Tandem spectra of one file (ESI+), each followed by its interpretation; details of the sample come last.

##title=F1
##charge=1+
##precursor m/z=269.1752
95.0854 ... 36 C7H11+
105.0706 ... 71 C8H9+
107.0857 ... 62 C8H11+
109.1009 ... 40 C8H13+
119.0848 ... 45 C9H11+
121.1012 ... 53 C9H13+
123.0804 ... 45
131.0853 ... 37 C10H11+
133.1010 ... 100 C10H13+
134.0592 ... 48
147.1172 ... 40 C11H15+
173.1319 ... 40 C13H17+ (C2H8O4 lost)
179.1068 ... 72 C11H15O2+ (C4H10O2 lost)
233.1531 ... 36 C15H21O2+ (2 H2O lost)
//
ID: Composition C15H25O4+; not identified further. Likely class: Prenol lipids. Observed at 188 s.

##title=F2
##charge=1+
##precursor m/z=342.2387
70.0641 ... 9 C4H8N+
86.0962 ... 100 C5H12N+
114.0916 ... 10 C6H12NO+
116.0704 ... 80 C5H10NO2+
129.1019 ... 9 C6H13N2O+
136.0761 ... 11 C8H10NO+
150.0922 ... 11 C9H12NO+
199.1811 ... 35 C11H23N2O+
200.0924 ... 10 C9H14NO4+
209.1654 ... 7 C12H21N2O+
229.1538 ... 13 C11H21N2O3+
322.2469 ... 6
340.2119 ... 33
340.2595 ... 7
//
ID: Likely formula C17H31N3O4 ([M+H]+, ion C17H32N3O4+). Observed at 204 s.
Ranked candidates for C17H31N3O4 [M+H]+: Ile-Ile-Pro, CCC(C)C(N)C(=O)NC(C(=O)N1CCCC1C(=O)O)C(C)CC 0.06; Ile-Leu-Pro, CCC(C)C(N)C(=O)NC(CC(C)C)C(=O)N1CCCC1C(=O)O 0.04; not listed 0.90

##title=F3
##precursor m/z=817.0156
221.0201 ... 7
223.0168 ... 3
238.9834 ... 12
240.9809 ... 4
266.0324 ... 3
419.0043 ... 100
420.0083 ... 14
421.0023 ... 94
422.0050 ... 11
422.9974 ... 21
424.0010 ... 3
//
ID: Unknown. Observed at 182 s.

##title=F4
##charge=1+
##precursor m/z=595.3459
86.0977 ... 5
215.1391 ... 3
267.1241 ... 3
281.1396 ... 3
291.1534 ... 3
295.1199 ... 4
309.1328 ... 5
309.1682 ... 100
310.1696 ... 22
311.1494 ... 7 C16H23O6+
319.1286 ... 5
323.0986 ... 3
337.1081 ... 3
349.1183 ... 3
//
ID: Composition C30H52NaO10+; not identified further. Another ion of the same compound would help confirm this. Observed at 192 s.

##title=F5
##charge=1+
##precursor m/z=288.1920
72.0798 ... 11 C4H10N+
86.0968 ... 56 C5H12N+
87.0992 ... 8
95.0843 ... 7 C7H11+
107.0501 ... 25 C7H7O+
116.0700 ... 18 C5H10NO2+
123.0839 ... 9
129.1015 ... 46 C6H13N2O+
131.0022 ... 8
137.0939 ... 7
143.1182 ... 100 C7H15N2O+
144.1192 ... 12
164.9616 ... 8
189.0563 ... 7
//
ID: Likely formula C13H25N3O4 ([M+H]+, ion C13H26N3O4+). Observed at 121 s.
Ranked candidates for C13H25N3O4 [M+H]+: Gly-Ile-Val, CCC(C)C(NC(=O)CN)C(=O)NC(C(=O)O)C(C)C 0.08; Gly-Leu-Val, CC(C)CC(NC(=O)CN)C(=O)NC(C(=O)O)C(C)C 0.05; Leu-Gly-Val, CC(C)CC(N)C(=O)NCC(=O)NC(C(=O)O)C(C)C 0.04; not listed 0.83

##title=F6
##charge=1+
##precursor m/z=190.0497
80.9458 ... 6
89.0379 ... 14 C7H5+
92.0485 ... 11 C6H6N+ (C4H2O3 lost)
105.0692 ... 6
107.0503 ... 7 C7H7O+ (C3HNO2 lost)
115.0531 ... 6 C9H7+ (CHNO3 lost)
116.0485 ... 57 C8H6N+ (C2H2O3 lost)
117.0568 ... 6
118.0677 ... 6
134.0595 ... 36 C8H8NO+ (C2O2 lost)
144.0439 ... 76 C9H6NO+ (CH2O2 lost)
148.0408 ... 20
162.0550 ... 100 C9H8NO2+ (CO lost)
163.0604 ... 10
//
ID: Composition C10H8NO3+; not identified further. Observed at 96 s.

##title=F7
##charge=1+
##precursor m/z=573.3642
133.1027 ... 4
173.1321 ... 4 C13H17+
175.1121 ... 3
179.1051 ... 3
191.1460 ... 4
193.1219 ... 9 C12H17O2+
215.1437 ... 5 C15H19O+
223.1696 ... 4 C14H23O2+
233.1540 ... 22 C15H21O2+
234.1580 ... 6
251.1661 ... 20 C15H23O3+
252.1661 ... 4
269.1751 ... 100 C15H25O4+
270.1788 ... 17
//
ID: Composition C30H53O10+; not identified further. Observed at 190 s.

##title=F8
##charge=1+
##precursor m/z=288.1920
72.0812 ... 20 C4H10N+
86.0966 ... 57 C5H12N+
87.0996 ... 6
115.0758 ... 7 C6H11O2+
118.0849 ... 7 C5H12NO2+
121.0965 ... 6 C4H13N2O2+
123.0782 ... 7
129.1023 ... 100 C6H13N2O+
132.1012 ... 6 C6H14NO2+
143.1175 ... 35 C7H15N2O+
158.0963 ... 13 C11H12N+
169.0847 ... 6 C9H13O3+
172.0420 ... 8
196.0933 ... 6
//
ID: Likely formula C13H25N3O4 ([M+H]+, ion C13H26N3O4+). Observed at 153 s.
Ranked candidates for C13H25N3O4 [M+H]+: Gly-Ile-Val, CCC(C)C(NC(=O)CN)C(=O)NC(C(=O)O)C(C)C 0.07; Gly-Val-Ile, CCC(C)C(NC(=O)C(NC(=O)CN)C(C)C)C(=O)O 0.06; not listed 0.87

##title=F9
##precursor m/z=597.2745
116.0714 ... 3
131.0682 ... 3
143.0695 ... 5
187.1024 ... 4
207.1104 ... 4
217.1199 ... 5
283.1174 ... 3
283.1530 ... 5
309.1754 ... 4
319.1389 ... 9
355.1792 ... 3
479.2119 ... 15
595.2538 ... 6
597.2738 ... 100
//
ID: Unassigned. Observed at 195 s.

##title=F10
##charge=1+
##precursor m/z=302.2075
70.0652 ... 7 C4H8N+
84.0801 ... 15 C5H10N+
86.0965 ... 81 C5H12N+
110.0708 ... 8 C5H8N3+
120.0806 ... 8 C8H10N+
129.1019 ... 5 C6H13N2O+
132.1004 ... 12 C6H14NO2+
143.1180 ... 100 C7H15N2O+
144.1191 ... 7
145.0648 ... 6 C10H9O+
149.0602 ... 11 C9H9O2+
159.0925 ... 12 C10H11N2+
161.0602 ... 5 C10H9O2+
171.1109 ... 5
//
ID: Likely formula C14H27N3O4 ([M+H]+, ion C14H28N3O4+). Observed at 207 s.

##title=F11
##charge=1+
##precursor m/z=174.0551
91.0544 ... 6 C7H7+ (C3HNO2 lost)
104.0501 ... 9 C7H6N+ (C3H2O2 lost)
105.0534 ... 9
106.9917 ... 7
117.0569 ... 8
118.0623 ... 9
120.0425 ... 5
122.0170 ... 8
128.0497 ... 100 C9H6N+ (CH2O2 lost)
129.0540 ... 14
132.0439 ... 19 C8H6NO+ (C2H2O lost)
146.0611 ... 25 C9H8NO+ (CO lost)
//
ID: Composition C10H8NO2+; not identified further. Likely class: Indoles and derivatives. Observed at 178 s.
Ranked candidates for C10H9NO3 [M+H-H2O]+: (2-oxo-2,3-dihydro-1H-indol-3-yl)acetic acid, O=C(O)CC1C(O)=Nc2ccccc21 0.30; not listed 0.70

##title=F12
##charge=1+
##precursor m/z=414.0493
85.0282 ... 21 C4H5O2+
121.0056 ... 25 C4H6ClO2+
145.0049 ... 14 C6H6ClO2+
146.9990 ... 10 C9H4Cl+
159.0797 ... 11 C11H11O+
162.0311 ... 13 C6H9ClNO2+
163.0155 ... 40 C6H8ClO3+
165.0133 ... 11
182.9792 ... 11
198.9919 ... 100 C6H9Cl2O3+
200.9889 ... 33
203.0797 ... 13
219.0189 ... 13
249.0862 ... 15
//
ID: Sucralose, OCC1OC(OC2(CCl)OC(CCl)C(O)C2O)C(O)C(O)C1Cl or a close isomer (C12H19Cl3O8, [M+NH4]+). Likely class: Organooxygen compounds. Observed at 182 s.
Ranked candidates for C12H19Cl3O8 [M+NH4]+: Sucralose, OCC1OC(OC2(CCl)OC(CCl)C(O)C2O)C(O)C(O)C1Cl 0.48; OCC1OC(CCl)(OC2OC(CCl)C(Cl)C(O)C2O)C(O)C1O 0.11; OC1C(CCl)OC(OC2(CCl)OC(CCl)C(O)C2O)C(O)C1O 0.09; OCC1(OC2OC(CCl)C(Cl)C(O)C2O)OC(CCl)C(O)C1O 0.08; CC1OC(COCl)(OC2OC(CCl)C(Cl)C(O)C2O)C(O)C1O 0.05; not listed 0.19

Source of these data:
Species: Homo sapiens
Acquired on: maXis
Method: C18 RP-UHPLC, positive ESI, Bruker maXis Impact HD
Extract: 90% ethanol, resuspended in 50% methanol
Material: feces (swab extract)
Title: feeding study
Repository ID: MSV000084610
